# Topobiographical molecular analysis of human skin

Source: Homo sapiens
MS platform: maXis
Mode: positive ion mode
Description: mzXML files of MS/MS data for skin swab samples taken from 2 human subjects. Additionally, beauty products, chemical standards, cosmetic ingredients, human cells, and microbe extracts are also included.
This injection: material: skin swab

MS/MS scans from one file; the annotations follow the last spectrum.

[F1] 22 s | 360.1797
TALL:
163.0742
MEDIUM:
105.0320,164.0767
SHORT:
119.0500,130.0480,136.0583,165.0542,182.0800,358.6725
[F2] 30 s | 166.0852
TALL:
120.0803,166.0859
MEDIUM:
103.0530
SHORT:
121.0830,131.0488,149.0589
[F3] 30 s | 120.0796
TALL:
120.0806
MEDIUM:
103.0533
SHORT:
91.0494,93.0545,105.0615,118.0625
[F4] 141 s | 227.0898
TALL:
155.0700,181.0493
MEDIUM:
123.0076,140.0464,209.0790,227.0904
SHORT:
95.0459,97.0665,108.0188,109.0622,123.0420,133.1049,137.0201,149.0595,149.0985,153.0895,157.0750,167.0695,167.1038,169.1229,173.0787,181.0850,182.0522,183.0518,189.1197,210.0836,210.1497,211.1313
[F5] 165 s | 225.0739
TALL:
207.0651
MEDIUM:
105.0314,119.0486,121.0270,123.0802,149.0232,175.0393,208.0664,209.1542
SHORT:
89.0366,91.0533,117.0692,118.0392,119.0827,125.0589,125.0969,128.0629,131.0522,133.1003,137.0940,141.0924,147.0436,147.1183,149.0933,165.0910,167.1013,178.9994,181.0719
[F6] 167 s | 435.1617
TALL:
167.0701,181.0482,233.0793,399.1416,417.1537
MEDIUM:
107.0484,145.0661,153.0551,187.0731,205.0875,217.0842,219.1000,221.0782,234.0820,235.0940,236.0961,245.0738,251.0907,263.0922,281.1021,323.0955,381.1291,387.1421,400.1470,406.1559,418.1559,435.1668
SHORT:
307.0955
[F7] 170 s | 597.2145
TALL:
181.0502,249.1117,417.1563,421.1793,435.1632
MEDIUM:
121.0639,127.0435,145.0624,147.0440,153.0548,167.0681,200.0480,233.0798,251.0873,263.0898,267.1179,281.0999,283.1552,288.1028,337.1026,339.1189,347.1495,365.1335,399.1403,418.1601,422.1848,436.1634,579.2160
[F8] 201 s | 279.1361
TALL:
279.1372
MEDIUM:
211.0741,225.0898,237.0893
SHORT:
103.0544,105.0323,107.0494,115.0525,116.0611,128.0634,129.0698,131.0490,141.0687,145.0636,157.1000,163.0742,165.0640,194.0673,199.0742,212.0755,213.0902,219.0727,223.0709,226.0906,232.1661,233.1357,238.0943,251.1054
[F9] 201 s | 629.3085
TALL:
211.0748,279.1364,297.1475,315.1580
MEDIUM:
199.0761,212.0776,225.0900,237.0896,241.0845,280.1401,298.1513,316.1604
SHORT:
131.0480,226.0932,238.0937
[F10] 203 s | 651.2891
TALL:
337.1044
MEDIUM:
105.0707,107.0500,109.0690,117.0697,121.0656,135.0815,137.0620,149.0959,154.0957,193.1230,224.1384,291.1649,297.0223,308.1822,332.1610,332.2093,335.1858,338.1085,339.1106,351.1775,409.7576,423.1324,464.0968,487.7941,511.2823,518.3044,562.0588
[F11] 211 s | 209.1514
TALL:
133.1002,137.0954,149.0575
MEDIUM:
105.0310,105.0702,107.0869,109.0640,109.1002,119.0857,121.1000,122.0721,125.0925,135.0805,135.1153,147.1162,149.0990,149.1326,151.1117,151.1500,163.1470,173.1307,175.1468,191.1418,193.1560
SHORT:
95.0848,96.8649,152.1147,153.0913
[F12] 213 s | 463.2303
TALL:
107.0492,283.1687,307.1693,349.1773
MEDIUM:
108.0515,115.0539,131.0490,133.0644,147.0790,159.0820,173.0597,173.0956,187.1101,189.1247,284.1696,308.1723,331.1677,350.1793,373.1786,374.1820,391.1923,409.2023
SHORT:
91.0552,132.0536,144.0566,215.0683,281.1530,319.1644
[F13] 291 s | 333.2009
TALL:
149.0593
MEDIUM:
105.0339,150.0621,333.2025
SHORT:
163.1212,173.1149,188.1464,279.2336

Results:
F1 (360.1797): Ion formula C20H26NO5+; adduct and structure open.
Assigned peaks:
105.0320 C7H5O+
119.0500 C8H7O+
130.0480 C5H8NO3+
136.0583 C4H10NO4+
163.0742 C10H11O2+
165.0542 C9H9O3+
182.0800 C9H12NO3+
F2 (166.0852): Best structure, with high confidence: Phenylalanine, NC(Cc1ccccc1)C(=O)O (C9H11NO2, [M+H]+). Class: Carboxylic acids and derivatives.
Candidates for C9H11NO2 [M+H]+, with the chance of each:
Phenylalanine, NC(Cc1ccccc1)C(=O)O (0.93)
none of these (0.07)
Assigned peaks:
103.0530 C8H7+
120.0803 C8H10N+ phenylalanine immonium
131.0488 C9H7O+
149.0589 C9H9O2+
166.0859 C9H12NO2+ precursor
F3 (120.0796): Ion formula C8H10N+; adduct and structure open. Confidence 1.00.
Assigned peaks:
103.0533 C8H7+
120.0806 C8H10N+ precursor
F4 (227.0898): C11H15O5+; most likely C11H14O5 as [M+H]+. No structure assigned. Confidence 0.94.
Candidates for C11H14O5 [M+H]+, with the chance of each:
COc1cc(C(=O)CCO)cc(OC)c1O (0.33)
3-hydroxy-1-(2-hydroxy-4,5-dimethoxyphenyl)propan-1-one, COc1cc(O)c(C(=O)CCO)cc1OC (0.15)
3-hydroxy-1-(3-hydroxy-4,5-dimethoxyphenyl)propan-1-one, COc1cc(C(=O)CCO)cc(O)c1OC (0.06)
3-hydroxy-1-(2-hydroxy-4,6-dimethoxyphenyl)propan-1-one, COc1cc(O)c(C(=O)CCO)c(OC)c1 (0.03)
none of these (0.43)
Assigned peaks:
123.0420 C7H7O2+
149.0595 C9H9O2+
153.0895 C9H13O2+
155.0700 C8H11O3+
167.0695 C9H11O3+
173.0787 C8H13O4+
181.0493 C9H9O4+
181.0850 C10H13O3+
209.0790 C11H13O4+
227.0904 C11H15O5+ precursor
F5 (225.0739): Ion formula C11H13O5+; adduct and structure open.
Candidates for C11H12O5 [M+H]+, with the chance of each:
Sinapic acid, COc1cc(C=CC(=O)O)cc(OC)c1O (0.10)
3-(3-hydroxy-4,5-dimethoxyphenyl)prop-2-enoic acid, COc1cc(C=CC(=O)O)cc(O)c1OC (0.04)
none of these (0.86)
Assigned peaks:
89.0366 C7H5+
91.0533 C7H7+
105.0314 C7H5O+
117.0692 C9H9+
119.0486 C8H7O+
121.0270 C7H5O2+
123.0802 C8H11O+
125.0589 C7H9O2+
125.0969 C8H13O+
137.0940 C9H13O+
147.0436 C9H7O2+
149.0232 C8H5O3+
175.0393 C10H7O3+
207.0651 C11H11O4+
F6 (435.1617): C22H27O9+; most likely C22H26O9 as [M+H]+. No structure assigned. Class: Furanoid lignans. Confidence 0.94.
Candidates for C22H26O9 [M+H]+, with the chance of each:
Ciwujiatone, COc1cc(C(=O)C2COC(c3cc(OC)c(O)c(OC)c3)C2CO)cc(OC)c1O (0.45)
COc1cc(C2OCC3C2COC3(O)c2cc(OC)c(O)c(OC)c2)cc(OC)c1O (in silico) (0.03)
none of these (0.52)
Assigned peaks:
107.0484 C7H7O+
153.0551 C8H9O3+
167.0701 C9H11O3+
181.0482 C9H9O4+
187.0731 C12H11O2+
217.0842 C13H13O3+
219.1000 C13H15O3+
221.0782 C12H13O4+
233.0793 C13H13O4+
235.0940 C13H15O4+
251.0907 C13H15O5+
263.0922 C14H15O5+
281.1021 C14H17O6+
307.0955 C19H15O4+
381.1291 C22H21O6+
387.1421 C21H23O7+
399.1416 C22H23O7+
417.1537 C22H25O8+
435.1668 C22H27O9+ precursor
F7 (597.2145): C28H37O14+; most likely C28H36O14 as [M+H]+. No structure assigned.
Candidates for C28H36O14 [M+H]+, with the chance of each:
COc1cc(C2OCC3C(c4cc(OC)c(OC5OC(CO)C(O)C(O)C5O)c(OC)c4O)OCC23)cc(OC)c1O (in silico) (0.06)
COc1cc(C2OCC(C(=O)c3c(OC)cc(OC4OC(CO)C(O)C(O)C4O)cc3OC)C2CO)cc(OC)c1O (0.04)
none of these (0.90)
Assigned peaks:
121.0639 C8H9O+
145.0624 C10H9O+
147.0440 C9H7O2+
153.0548 C8H9O3+
167.0681 C9H11O3+
181.0502 C9H9O4+
233.0798 C13H13O4+
249.1117 C14H17O4+
251.0873 C13H15O5+
263.0898 C14H15O5+
267.1179 C21H15+
281.0999 C14H17O6+
283.1552 C15H23O5+
339.1189 C20H19O5+
399.1403 C22H23O7+
421.1793 C22H29O8+
435.1632 C22H27O9+
F8 (279.1361): Ion formula C19H19O2+; adduct and structure open. May be an in-source fragment. Confidence 0.99.
Assigned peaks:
103.0544 C8H7+
105.0323 C7H5O+
107.0494 C7H7O+
115.0525 C9H7+
129.0698 C10H9+
131.0490 C9H7O+
141.0687 C11H9+
145.0636 C10H9O+
157.1000 C12H13+
163.0742 C10H11O2+
199.0742 C13H11O2+
211.0741 C14H11O2+
213.0902 C14H13O2+
225.0898 C15H13O2+
237.0893 C16H13O2+
251.1054 C17H15O2+
279.1372 C19H19O2+ precursor
F9 (629.3085): Ion formula C38H45O8+; adduct and structure open. Confidence 0.96.
Assigned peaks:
131.0480 C9H7O+
199.0761 C13H11O2+
211.0748 C14H11O2+
225.0900 C15H13O2+
237.0896 C16H13O2+
241.0845 C15H13O3+
279.1364 C19H19O2+
297.1475 C19H21O3+
315.1580 C19H23O4+
F10 (651.2891): C38H44NaO8+; most likely C19H22O4 as [2M+Na]+. No structure assigned. This ion alone may not settle the call. Confidence 0.90.
Assigned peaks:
105.0707 C8H9+
107.0500 C7H7O+
117.0697 C9H9+
121.0656 C8H9O+
135.0815 C9H11O+
149.0959 C10H13O+
193.1230 C12H17O2+
335.1858 C19H27O5+
F11 (209.1514): Ion formula C13H21O2+; adduct and structure open.
Assigned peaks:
95.0848 C7H11+
105.0310 C7H5O+
105.0702 C8H9+
109.0640 C7H9O+
109.1002 C8H13+
119.0857 C9H11+
121.1000 C9H13+
133.1002 C10H13+
135.0805 C9H11O+
135.1153 C10H15+
137.0954 C9H13O+
147.1162 C11H15+
149.1326 C11H17+
151.1117 C10H15O+
153.0913 C9H13O2+
163.1470 C12H19+
173.1307 C13H17+
191.1418 C13H19O+
F12 (463.2303): C25H35O8+; most likely C25H34O8 as [M+H]+. No structure assigned.
Candidates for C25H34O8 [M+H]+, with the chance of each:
OCC1OC(OC(CCCCc2ccc(O)cc2)CCc2ccc(O)cc2)C(O)C(O)C1O (0.10)
none of these (0.90)
Assigned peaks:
91.0552 C7H7+
107.0492 C7H7O+
115.0539 C9H7+
131.0490 C9H7O+
133.0644 C9H9O+
147.0790 C10H11O+
173.0597 C11H9O2+
173.0956 C12H13O+
187.1101 C13H15O+
189.1247 C13H17O+
215.0683 C13H11O3+
281.1530 C19H21O2+
283.1687 C19H23O2+
319.1644 C22H23O2+
331.1677 C23H23O2+
349.1773 C23H25O3+
373.1786 C25H25O3+
391.1923 C25H27O4+
409.2023 C25H29O5+
F13 (333.2009): Ion formula C18H30NaO4+; adduct and structure open. This ion alone may not settle the call.
Assigned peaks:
105.0339 C7H5O+
149.0593 C9H9O2+
173.1149 C9H17O3+
333.2025 C18H30NaO4+ precursor
